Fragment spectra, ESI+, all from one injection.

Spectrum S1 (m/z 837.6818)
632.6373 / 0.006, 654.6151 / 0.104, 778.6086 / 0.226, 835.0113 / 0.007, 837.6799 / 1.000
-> Lipid SM 42:1;O2 (C47H95N2O6P, [M+Na]+); chains and positions are not fixed. Confidence 0.94. Eluted at 473 s.
Assigned peaks: m/z 778.6086 C44H86NNaO6P+; m/z 837.6799 precursor

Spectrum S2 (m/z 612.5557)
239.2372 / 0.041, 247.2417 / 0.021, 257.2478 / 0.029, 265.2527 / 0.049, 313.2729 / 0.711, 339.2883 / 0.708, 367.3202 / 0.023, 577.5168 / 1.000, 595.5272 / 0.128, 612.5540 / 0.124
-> [M+NH4]+ of DG 16:0_18:1, C37H70O5 (rule-based lipid annotation). Eluted at 475 s.
Assigned peaks: m/z 239.2372 C16H31O+; m/z 265.2527 C18H33O+; m/z 313.2729 C19H37O3+; m/z 339.2883 C21H39O3+; m/z 577.5168 C37H69O4+; m/z 595.5272 C37H71O5+; m/z 612.5540 precursor

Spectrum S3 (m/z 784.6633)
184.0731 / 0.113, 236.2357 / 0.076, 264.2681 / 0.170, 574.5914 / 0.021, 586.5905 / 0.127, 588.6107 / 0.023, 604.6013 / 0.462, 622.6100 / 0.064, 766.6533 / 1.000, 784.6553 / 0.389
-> C46H90NO8+; most likely C46H89NO8 as [M+H]+. No structure assigned. Class: Sphingolipids. Confidence 1.00. Eluted at 476 s.
Assigned peaks: m/z 184.0731 C9H12O4+•; m/z 236.2357 C16H30N+; m/z 264.2681 C18H34N+; m/z 586.5905 C40H76NO+; m/z 604.6013 C40H78NO2+; m/z 622.6100 C40H80NO3+; m/z 766.6533 C46H88NO7+

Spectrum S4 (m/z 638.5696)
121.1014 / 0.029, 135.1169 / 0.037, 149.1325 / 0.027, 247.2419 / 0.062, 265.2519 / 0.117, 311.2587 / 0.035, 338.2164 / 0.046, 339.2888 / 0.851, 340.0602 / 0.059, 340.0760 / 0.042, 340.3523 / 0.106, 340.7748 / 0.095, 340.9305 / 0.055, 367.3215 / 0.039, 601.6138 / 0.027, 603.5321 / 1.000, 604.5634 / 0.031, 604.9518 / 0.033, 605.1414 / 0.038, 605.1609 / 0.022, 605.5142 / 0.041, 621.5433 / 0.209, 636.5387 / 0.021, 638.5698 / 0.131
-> Head-group and chain ions give diacylglycerol: DG 18:1_18:1, C39H72O5, [M+NH4]+. Chain lengths come from the fragments; sn-positions and double-bond positions are open. Eluted at 480 s.
Assigned peaks: m/z 247.2419 C18H31+; m/z 265.2519 C18H33O+; m/z 339.2888 C21H39O3+; m/z 603.5321 C39H71O4+; m/z 621.5433 C39H73O5+; m/z 638.5698 precursor

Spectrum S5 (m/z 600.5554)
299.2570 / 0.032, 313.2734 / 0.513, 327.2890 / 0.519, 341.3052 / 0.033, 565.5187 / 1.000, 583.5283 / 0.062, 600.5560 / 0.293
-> [M+NH4]+ of DG 16:0_17:0, C36H70O5 (rule-based lipid annotation). Eluted at 482 s.
Assigned peaks: m/z 313.2734 C19H37O3+; m/z 327.2890 C20H39O3+; m/z 565.5187 C36H69O4+; m/z 583.5283 C36H71O5+; m/z 600.5560 precursor

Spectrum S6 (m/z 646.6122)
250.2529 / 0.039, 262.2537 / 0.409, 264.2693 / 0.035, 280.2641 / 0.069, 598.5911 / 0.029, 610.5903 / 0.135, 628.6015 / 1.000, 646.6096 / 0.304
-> C42H80NO3+; most likely C42H79NO3 as [M+H]+. No structure assigned. Class: Sphingolipids. Confidence 0.99. Eluted at 488 s.
Assigned peaks: m/z 262.2537 C18H32N+; m/z 280.2641 C18H34NO+; m/z 610.5903 C42H76NO+; m/z 628.6015 C42H78NO2+; m/z 646.6096 precursor

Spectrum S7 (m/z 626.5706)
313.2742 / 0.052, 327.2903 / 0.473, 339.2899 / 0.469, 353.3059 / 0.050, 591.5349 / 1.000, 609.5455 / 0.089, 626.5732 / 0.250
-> [M+NH4]+ of DG 17:0_18:1, C38H72O5 (rule-based lipid annotation). Double-bond positions are not determined. Eluted at 490 s.
Assigned peaks: m/z 313.2742 C19H37O3+; m/z 327.2903 C20H39O3+; m/z 339.2899 C21H39O3+; m/z 353.3059 C22H41O3+; m/z 591.5349 C38H71O4+; m/z 609.5455 C38H73O5+; m/z 626.5732 precursor

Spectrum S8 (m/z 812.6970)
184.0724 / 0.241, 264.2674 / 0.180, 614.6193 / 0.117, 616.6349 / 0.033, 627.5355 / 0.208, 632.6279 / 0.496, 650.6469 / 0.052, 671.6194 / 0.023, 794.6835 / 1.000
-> C48H94NO8+; most likely C48H93NO8 as [M+H]+. No structure assigned. Class: Sphingolipids. Confidence 0.99. Eluted at 506 s.
Assigned peaks: m/z 184.0724 C9H12O4+•; m/z 264.2674 C18H34N+; m/z 614.6193 C42H80NO+; m/z 632.6279 C46H80+•; m/z 650.6469 C42H84NO3+; m/z 794.6835 C48H92NO7+

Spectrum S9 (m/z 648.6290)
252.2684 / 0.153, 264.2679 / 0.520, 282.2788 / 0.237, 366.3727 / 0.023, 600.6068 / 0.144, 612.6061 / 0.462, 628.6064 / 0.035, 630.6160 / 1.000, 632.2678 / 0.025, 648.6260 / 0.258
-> ceramide; Cer 18:1;O2/24:1; C42H81NO3; [M+H]+. Double-bond positions are not determined. Eluted at 508 s.
Assigned peaks: m/z 252.2684 C17H34N+; m/z 264.2679 C18H34N+; m/z 282.2788 C18H36NO+; m/z 600.6068 C41H78NO+; m/z 612.6061 C42H78NO+; m/z 630.6160 C42H80NO2+; m/z 648.6260 precursor

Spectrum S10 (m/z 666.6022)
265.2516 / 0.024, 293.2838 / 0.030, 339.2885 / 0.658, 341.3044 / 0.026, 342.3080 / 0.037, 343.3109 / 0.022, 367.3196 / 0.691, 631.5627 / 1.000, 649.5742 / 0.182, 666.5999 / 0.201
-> diacylglycerol; DG 18:1_20:1; C41H76O5; [M+NH4]+. Eluted at 508 s.
Assigned peaks: m/z 339.2885 C21H39O3+; m/z 367.3196 C23H43O3+; m/z 631.5627 C41H75O4+; m/z 649.5742 C41H77O5+; m/z 666.5999 precursor

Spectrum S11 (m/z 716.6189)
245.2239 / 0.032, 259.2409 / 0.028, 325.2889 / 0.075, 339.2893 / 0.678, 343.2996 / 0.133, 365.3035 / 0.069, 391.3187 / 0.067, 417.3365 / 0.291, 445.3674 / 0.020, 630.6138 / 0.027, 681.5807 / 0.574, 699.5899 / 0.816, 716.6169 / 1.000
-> Head-group and chain ions give diacylglycerol: DG 18:1_24:4, C45H78O5, [M+NH4]+. Double-bond positions are not determined. Eluted at 508 s.
Assigned peaks: m/z 325.2889 C24H37+; m/z 339.2893 C21H39O3+; m/z 343.2996 C24H39O+; m/z 365.3035 C23H41O3+; m/z 391.3187 C25H43O3+; m/z 417.3365 C27H45O3+; m/z 681.5807 C45H77O4+; m/z 699.5899 C45H79O5+; m/z 716.6169 precursor

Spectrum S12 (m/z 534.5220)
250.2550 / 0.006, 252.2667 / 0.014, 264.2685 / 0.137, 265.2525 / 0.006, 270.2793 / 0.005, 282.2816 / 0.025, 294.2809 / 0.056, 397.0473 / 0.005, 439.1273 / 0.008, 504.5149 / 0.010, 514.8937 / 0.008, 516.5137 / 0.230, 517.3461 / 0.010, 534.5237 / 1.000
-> Cer 18:1;O2/17:0, C35H69NO3, [M+H-H2O]+; ceramide by its class-specific fragments. Eluted at 510 s.
Assigned peaks: m/z 252.2667 C17H34N+; m/z 264.2685 C18H34N+; m/z 294.2809 C19H36NO+; m/z 504.5149 C34H66NO+; m/z 516.5137 C35H66NO+; m/z 534.5237 precursor

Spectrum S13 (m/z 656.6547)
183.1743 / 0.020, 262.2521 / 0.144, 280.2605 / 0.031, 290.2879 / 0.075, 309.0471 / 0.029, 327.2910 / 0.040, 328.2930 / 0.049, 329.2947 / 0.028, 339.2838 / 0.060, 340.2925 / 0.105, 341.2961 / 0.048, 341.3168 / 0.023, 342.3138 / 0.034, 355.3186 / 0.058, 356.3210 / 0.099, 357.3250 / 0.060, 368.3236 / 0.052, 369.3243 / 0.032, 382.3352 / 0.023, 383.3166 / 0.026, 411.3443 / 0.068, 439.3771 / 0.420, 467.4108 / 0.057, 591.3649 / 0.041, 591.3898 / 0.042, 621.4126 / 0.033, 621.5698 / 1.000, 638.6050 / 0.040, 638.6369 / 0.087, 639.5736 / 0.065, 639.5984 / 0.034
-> No annotation. Eluted at 518 s.

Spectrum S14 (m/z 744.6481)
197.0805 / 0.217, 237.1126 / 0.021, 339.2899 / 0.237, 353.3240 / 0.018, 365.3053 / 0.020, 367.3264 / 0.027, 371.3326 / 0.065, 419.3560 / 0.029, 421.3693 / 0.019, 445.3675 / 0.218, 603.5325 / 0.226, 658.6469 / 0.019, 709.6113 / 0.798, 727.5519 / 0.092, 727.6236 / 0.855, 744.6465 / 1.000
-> Level 3: DG 18:1_26:4 | C47H82O5 | [M+NH4]+. Eluted at 532 s.
Assigned peaks: m/z 197.0805 C10H13O4+; m/z 339.2899 C21H39O3+; m/z 371.3326 C26H43O+; m/z 445.3675 C29H49O3+; m/z 603.5325 C39H71O4+; m/z 709.6113 C47H81O4+; m/z 727.6236 C47H83O5+; m/z 744.6465 precursor

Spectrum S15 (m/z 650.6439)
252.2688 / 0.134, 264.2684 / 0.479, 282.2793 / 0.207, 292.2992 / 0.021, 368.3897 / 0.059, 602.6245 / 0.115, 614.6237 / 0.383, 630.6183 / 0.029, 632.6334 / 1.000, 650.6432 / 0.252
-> Level 3: Cer 18:1;O2/24:0 | C42H83NO3 | [M+H]+. Eluted at 533 s.
Assigned peaks: m/z 252.2688 C17H34N+; m/z 264.2684 C18H34N+; m/z 282.2793 C18H36NO+; m/z 368.3897 C24H50NO+; m/z 602.6245 C41H80NO+; m/z 614.6237 C42H80NO+; m/z 632.6334 C42H82NO2+; m/z 650.6432 precursor

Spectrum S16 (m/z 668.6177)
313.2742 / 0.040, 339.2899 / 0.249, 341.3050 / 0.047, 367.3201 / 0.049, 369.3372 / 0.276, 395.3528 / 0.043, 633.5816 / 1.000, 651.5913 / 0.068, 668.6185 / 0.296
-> DG 18:1_20:0, C41H78O5, [M+NH4]+; diacylglycerol by its class-specific fragments. Eluted at 534 s.
Assigned peaks: m/z 313.2742 C19H37O3+; m/z 339.2899 C21H39O3+; m/z 341.3050 C21H41O3+; m/z 367.3201 C23H43O3+; m/z 369.3372 C23H45O3+; m/z 395.3528 C25H47O3+; m/z 633.5816 C41H77O4+; m/z 651.5913 C41H79O5+; m/z 668.6185 precursor

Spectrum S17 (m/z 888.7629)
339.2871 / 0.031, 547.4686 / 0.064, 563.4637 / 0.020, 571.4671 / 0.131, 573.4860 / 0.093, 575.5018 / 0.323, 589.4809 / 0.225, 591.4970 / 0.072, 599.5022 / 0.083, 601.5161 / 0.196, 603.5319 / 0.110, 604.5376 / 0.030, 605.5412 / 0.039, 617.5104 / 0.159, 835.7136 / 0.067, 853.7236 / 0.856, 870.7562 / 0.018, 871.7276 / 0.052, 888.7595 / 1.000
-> C55H102NO7+; most likely C55H98O7 as [M+NH4]+. No structure assigned. Class: Glycerolipids. Confidence 0.94. Eluted at 545 s.
Assigned peaks: m/z 547.4686 C35H63O4+; m/z 573.4860 C37H65O4+; m/z 575.5018 C37H67O4+; m/z 589.4809 C37H65O5+; m/z 591.4970 C37H67O5+; m/z 599.5022 C39H67O4+; m/z 601.5161 C39H69O4+; m/z 603.5319 C39H71O4+; m/z 617.5104 C39H69O5+; m/z 835.7136 C55H95O5+; m/z 853.7236 C55H97O6+; m/z 888.7595 precursor

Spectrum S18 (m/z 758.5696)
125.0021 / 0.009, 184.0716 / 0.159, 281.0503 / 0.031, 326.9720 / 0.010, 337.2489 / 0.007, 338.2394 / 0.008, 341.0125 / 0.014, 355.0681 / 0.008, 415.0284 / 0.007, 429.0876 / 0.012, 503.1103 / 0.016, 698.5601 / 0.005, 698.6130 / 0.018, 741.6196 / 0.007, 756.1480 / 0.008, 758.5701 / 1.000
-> Lipid: PC 34:2 (C42H80NO8P, [M+H]+). Eluted at 555 s.
Assigned peaks: m/z 184.0716 C9H12O4+•; m/z 337.2489 C17H38O4P+; m/z 758.5701 precursor

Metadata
Organism: Homo sapiens
Study design: Huh-7 (HuH-7 Lok) hepatoma cells with stable overexpression or shRNA knockdown of NAFLD-associated genes (GCKR, PPP1R3B, TM6SF2) were lipid-starved and loaded with oleic acid. Untargeted lipidomics compares each modified line with its vector or non-targeting control.
Treatment: oleic acid 200 uM
Medium: delipidated serum DMEM
Strain: HuH-7 Lok
Material: cultured hepatoma cells
Genotype: GCKR wild-type overexpression
Time: 24 h
Method: positive mode QTOF lipidomics
Data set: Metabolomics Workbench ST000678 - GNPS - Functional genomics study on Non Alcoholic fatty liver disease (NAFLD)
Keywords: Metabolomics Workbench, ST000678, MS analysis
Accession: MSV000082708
